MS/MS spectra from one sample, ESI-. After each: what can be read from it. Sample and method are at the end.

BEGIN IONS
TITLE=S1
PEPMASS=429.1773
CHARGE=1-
57.0344 2
59.0139 100 C2H3O2-
71.0139 41 C3H3O2-
72.9932 4
73.0296 17 C3H5O2-
83.0137 5 C4H3O2-
83.0503 23 C5H7O-
85.0295 9 C4H5O2-
89.0246 35 C3H5O3-
101.0245 35 C4H5O3-
113.0247 13 C5H5O3-
119.0351 16 C4H7O4-
121.0659 3
127.0402 10 C6H7O3-
143.0350 4
161.0460 4 C6H9O5-
179.0564 4 C6H11O6-
187.1132 3
205.1230 3
225.1500 9 C13H21O3-
249.1133 5 C14H17O4-
429.1753 19 C20H29O10- precursor
END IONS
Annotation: Likely formula C20H30O10 ([M-H]-, ion C20H29O10-). Likely class: Fatty Acyls. CE 27.5.
Ranked candidates for C20H30O10 [M-H]-: 15% CC(=O)OCC1OC(OCCC=CCC2C(=O)CCC2CC(=O)O)C(O)C(O)C1O (in silico); 85% not listed

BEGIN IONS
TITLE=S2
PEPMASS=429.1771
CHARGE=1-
57.0344 14 C3H5O-
59.0138 32 C2H3O2-
71.0139 45 C3H3O2-
73.0295 54 C3H5O2-
77.0394 8 C6H5-
85.0295 15 C4H5O2-
87.0452 53 C4H7O2-
89.0244 15 C3H5O3-
95.0503 10 C6H7O-
101.0245 19 C4H5O3-
105.0347 100 C7H5O-
107.0503 12 C7H7O-
109.0294 8 C6H5O2-
113.0246 17 C5H5O3-
119.0503 7 C8H7O-
133.0660 7 C9H9O-
135.0454 19 C8H7O2-
143.0712 7 C7H11O3-
161.0455 10 C6H9O5-
161.0611 12 C10H9O2-
267.0893 6
267.1229 7
END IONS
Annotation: Likely formula C20H30O10 ([M-H]-, ion C20H29O10-). CE 27.5.

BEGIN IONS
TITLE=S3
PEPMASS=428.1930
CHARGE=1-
57.0345 8 C3H5O-
59.0139 64 C2H3O2-
71.0139 11 C3H3O2-
73.0295 3
85.0298 6 C4H5O2-
89.0247 4
101.0248 10 C4H5O3-
113.0247 7 C5H5O3-
123.0455 7 C7H7O2-
123.0817 3
147.0817 4
151.1125 3
159.0308 4
161.0459 27 C6H9O5-
179.1080 100 C11H15O2-
180.1114 6
187.1130 5 C13H15O-
205.1236 72 C13H17O2-
206.1268 5
223.1341 11 C13H19O3-
253.7494 2
341.1608 3
END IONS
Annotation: Best formula C20H31NO9 as [M-H]-; not identified further. CE 27.5.

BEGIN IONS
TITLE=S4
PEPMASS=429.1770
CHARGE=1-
59.0139 100 C2H3O2-
65.0397 15 C5H5-
71.0139 72 C3H3O2-
83.0504 16 C5H7O-
85.0297 15 C4H5O2-
89.0245 54 C3H5O3-
93.0347 61 C6H5O-
101.0246 31 C4H5O3-
105.0348 14 C7H5O-
111.0454 11 C6H7O2-
113.0246 24 C5H5O3-
119.0354 29 C4H7O4-
119.0504 54 C8H7O-
129.0560 68 C6H9O3-
134.0376 81 C8H6O2-•
137.0612 19 C8H9O2-
149.0612 35 C9H9O2-
178.0274 29 C9H6O4-•
187.1128 11 C13H15O-
193.0510 47 C10H9O4-
249.1125 19
429.1818 28 C20H29O10- precursor
END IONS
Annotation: Likely formula C20H30O10 ([M-H]-, ion C20H29O10-). CE 27.5.

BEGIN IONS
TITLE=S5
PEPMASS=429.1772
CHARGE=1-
59.0139 100 C2H3O2-
71.0139 45 C3H3O2-
72.9931 3
73.0296 20 C3H5O2-
83.0138 8 C4H3O2-
83.0503 25 C5H7O-
85.0295 7 C4H5O2-
87.0087 3
89.0246 37 C3H5O3-
101.0246 34 C4H5O3-
113.0247 16 C5H5O3-
119.0353 18 C4H7O4-
127.0403 12 C6H7O3-
131.0352 3
143.0353 4
161.0454 5 C6H9O5-
179.0568 4
205.1235 3
207.1024 4 C12H15O3-
225.1496 6 C13H21O3-
249.1142 4 C14H17O4-
429.1735 22 C20H29O10- precursor
END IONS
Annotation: Likely formula C20H30O10 ([M-H]-, ion C20H29O10-). CE 27.5.
Ranked candidates for C20H30O10 [M-H]-: 15% CC(=O)OCC1OC(OCCC=CCC2C(=O)CCC2CC(=O)O)C(O)C(O)C1O (in silico); 85% not listed

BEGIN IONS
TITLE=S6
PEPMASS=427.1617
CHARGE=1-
59.0139 100 C2H3O2-
71.0139 73 C3H3O2-
72.9932 11 C2HO3-
73.0295 9 C3H5O2-
77.0397 14 C6H5-
83.0140 9 C4H3O2-
85.0296 19 C4H5O2-
87.0088 12 C3H3O3-
89.0246 64 C3H5O3-
93.0349 8 C6H5O-
95.0143 7 C5H3O2-
97.0295 11 C5H5O2-
101.0245 40 C4H5O3-
113.0247 30 C5H5O3-
119.0352 23 C4H7O4-
121.0297 77 C7H5O2-
161.0462 6 C6H9O5-
177.0925 14 C11H13O2-
203.1073 10
229.0877 6 C14H13O3-
247.0978 34 C14H15O4-
427.1566 10
END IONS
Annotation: The ion is C20H27O10-. CE 27.5.

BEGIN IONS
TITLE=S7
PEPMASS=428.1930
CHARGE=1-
59.0138 100 C2H3O2-
61.9881 6
71.0139 48 C3H3O2-
73.0293 8 C3H5O2-
85.0294 12 C4H5O2-
87.0088 8 C3H3O3-
89.0245 58 C3H5O3-
101.0246 27 C4H5O3-
113.0247 20 C5H5O3-
119.0351 23 C4H7O4-
121.0294 5 C7H5O2-
135.0292 3
135.0455 4 C8H7O2-
143.0345 5 C6H7O4-
149.0248 4
161.0459 11 C6H9O5-
179.0563 19 C6H11O6-
205.1236 9 C13H17O2-
223.0614 4
224.0645 7
249.1146 3
385.1880 8 C19H29O8- (loss of HNCO)
END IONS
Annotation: The ion is C20H30NO9-. CE 27.5.

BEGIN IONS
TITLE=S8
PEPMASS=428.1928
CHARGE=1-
59.0138 100 C2H3O2-
68.9574 7
68.9616 5
71.0139 27 C3H3O2-
72.9930 2
73.0294 3
85.0294 5 C4H5O2-
89.0246 27 C3H5O3-
101.0244 18 C4H5O3-
113.0247 11 C5H5O3-
119.0351 15 C4H7O4-
121.0296 3
130.0871 2
131.0347 2
143.0353 3
153.0921 3
161.0455 5 C6H9O5-
179.0562 8 C6H11O6-
205.1238 5 C13H17O2-
385.1865 13 C19H29O8- (loss of HNCO)
END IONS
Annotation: The ion is C20H30NO9-. CE 27.5.

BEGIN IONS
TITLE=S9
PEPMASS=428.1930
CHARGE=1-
59.0138 95 C2H3O2-
71.0139 100 C3H3O2-
72.9931 11 C2HO3-
73.0295 11 C3H5O2-
83.0503 16 C5H7O-
85.0295 28 C4H5O2-
89.0245 63 C3H5O3-
101.0246 57 C4H5O3-
105.0348 12 C7H5O-
113.0247 39 C5H5O3-
119.0352 23 C4H7O4-
128.0354 12 C5H6NO3-
138.0690 11 C8H10O2-•
151.0763 11 C9H11O2-
152.0844 17 C9H12O2-•
153.0923 55 C9H13O2-
161.0457 31 C6H9O5-
179.0565 12 C6H11O6-
205.1243 33 C13H17O2-
207.0663 10 C11H11O4-
223.1339 24 C13H19O3-
385.1867 31 C19H29O8- (loss of HNCO)
END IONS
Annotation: The ion is C20H30NO9-. CE 27.5.

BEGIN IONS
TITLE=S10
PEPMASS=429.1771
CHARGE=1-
59.0138 100 C2H3O2-
71.0139 72 C3H3O2-
73.0295 12 C3H5O2-
85.0296 25 C4H5O2-
87.0089 26 C3H3O3-
88.0405 14
89.0245 46 C3H5O3-
91.0555 22 C7H7-
95.0506 11 C6H7O-
97.0296 37 C5H5O2-
99.0088 11 C4H3O3-
101.0245 37 C4H5O3-
113.0247 28 C5H5O3-
119.0351 18 C4H7O4-
121.0297 43 C7H5O2-
135.0454 48 C8H7O2-
139.0405 19 C7H7O3-
161.0455 10 C6H9O5-
249.1135 30 C14H17O4-
267.1246 12 C14H19O5-
394.1967 15
429.1772 88 C20H29O10- precursor
END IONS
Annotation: Likely formula C20H30O10 ([M-H]-, ion C20H29O10-). CE 27.5.

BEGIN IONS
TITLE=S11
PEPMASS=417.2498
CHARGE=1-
55.0188 6 C3H3O-
57.0345 5 C3H5O-
58.0060 2
59.0139 51 C2H3O2-
71.0139 100 C3H3O2-
72.9931 3
73.0295 27 C3H5O2-
83.0139 10 C4H3O2-
85.0296 44 C4H5O2-
87.0087 4
87.0452 3
89.0245 30 C3H5O3-
95.0139 8 C5H3O2-
97.0296 3
99.0090 12 C4H3O3-
101.0245 56 C4H5O3-
113.0246 43 C5H5O3-
119.0351 13 C4H7O4-
143.0352 5 C6H7O4-
159.0302 9 C6H7O5-
161.0457 45 C6H9O5-
417.2502 23 C21H37O8- precursor
END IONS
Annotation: The ion is C21H37O8-. Likely class: Prenol lipids. CE 27.5.

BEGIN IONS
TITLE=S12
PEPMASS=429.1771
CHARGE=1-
59.0139 95 C2H3O2-
71.0139 100 C3H3O2-
73.0294 17 C3H5O2-
81.0346 17 C5H5O-
85.0297 31 C4H5O2-
87.0088 17 C3H3O3-
89.0246 68 C3H5O3-
95.0140 15 C5H3O2-
99.0454 16 C5H7O2-
101.0246 39 C4H5O3-
113.0246 32 C5H5O3-
119.0350 18 C4H7O4-
119.0502 57 C8H7O-
128.0354 13
134.0379 25 C8H6O2-•
135.0452 12 C8H7O2-
161.0242 16 C9H5O3-
161.0454 18 C6H9O5-
178.0280 13 C9H6O4-•
193.0505 40 C10H9O4-
235.0826 17 C9H15O7-
323.0770 12
END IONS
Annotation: Likely formula C20H30O10 ([M-H]-, ion C20H29O10-). CE 27.5.

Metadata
Source given for the study: Platycodon grandiflorus
MS platform: Q Exactive
Project: Reference metabolome of Platycodon grandiflorus, several tissues, redundant spectra removed
